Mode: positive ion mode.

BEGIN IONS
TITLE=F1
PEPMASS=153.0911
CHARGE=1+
79.0549 3 C6H7+
87.0450 1 C4H7O2+
93.0705 4 C7H9+
95.0498 2 C6H7O+
97.0654 1 C6H9O+
107.0859 1 C8H11+
109.0652 2 C7H9O+
111.0386 1
111.0809 10 C7H11O+
129.0497 1
130.0164 1
135.0805 2 C9H11O+
138.0674 2 C8H10O2+•
153.0911 100 C9H13O2+ (precursor)
END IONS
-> Composition C9H13O2+; not identified further. Observed at 44 s.

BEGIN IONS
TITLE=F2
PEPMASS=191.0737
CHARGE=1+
81.0342 16 C5H5O+
83.0499 17 C5H7O+
85.0291 25 C4H5O2+
85.0654 15 C5H9O+
87.0448 18 C4H7O2+
95.0497 17 C6H7O+
97.0290 30 C5H5O2+
99.0447 64 C5H7O2+
111.0445 18 C6H7O2+
113.0239 12 C5H5O3+
113.0602 15 C6H9O2+
127.0394 100 C6H7O3+
155.0342 20
191.0731 79 C8H15O3S+ (precursor)
END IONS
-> Precursor ion composition C8H15O3S+; no structure assigned. Observed at 50 s.

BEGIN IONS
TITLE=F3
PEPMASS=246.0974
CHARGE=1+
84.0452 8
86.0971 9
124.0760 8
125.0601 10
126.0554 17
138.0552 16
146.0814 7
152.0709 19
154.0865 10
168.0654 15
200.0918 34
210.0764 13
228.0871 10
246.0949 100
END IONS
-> No annotation. Observed at 51 s.

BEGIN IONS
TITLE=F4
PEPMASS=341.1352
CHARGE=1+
111.0444 23 C6H7O2+
123.0806 9
260.0934 10 C14H14NO4+
277.1192 13 C14H17N2O4+
278.1031 7 C14H16NO5+
295.0963 7
295.1302 9 C14H19N2O5+
296.1118 7
305.1132 16 C15H17N2O5+
306.1006 10
323.0876 19
323.1247 44 C15H19N2O6+
324.1119 26
341.1368 100 C15H21N2O7+ (precursor)
END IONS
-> Composition C15H21N2O7+; not identified further. Observed at 58 s.

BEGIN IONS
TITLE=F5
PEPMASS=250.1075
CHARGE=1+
84.0451 5 C4H6NO+
98.0605 4 C5H8NO+
124.0760 9 C7H10NO+
126.0553 9 C6H8NO2+
138.0550 8 C7H8NO2+
140.0706 5 C7H10NO2+
200.0921 3 C9H14NO4+
204.1018 6 C12H14NO2+
206.1178 4 C12H16NO2+
218.1017 5
232.0970 10 C13H14NO3+
232.1162 4
232.1344 5
250.1078 100 C13H16NO4+ (precursor)
END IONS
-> Composition C13H16NO4+; not identified further. Observed at 58 s.

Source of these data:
Source given for the study: environmental samples
Mass spectrometer: Q Exactive
Preparation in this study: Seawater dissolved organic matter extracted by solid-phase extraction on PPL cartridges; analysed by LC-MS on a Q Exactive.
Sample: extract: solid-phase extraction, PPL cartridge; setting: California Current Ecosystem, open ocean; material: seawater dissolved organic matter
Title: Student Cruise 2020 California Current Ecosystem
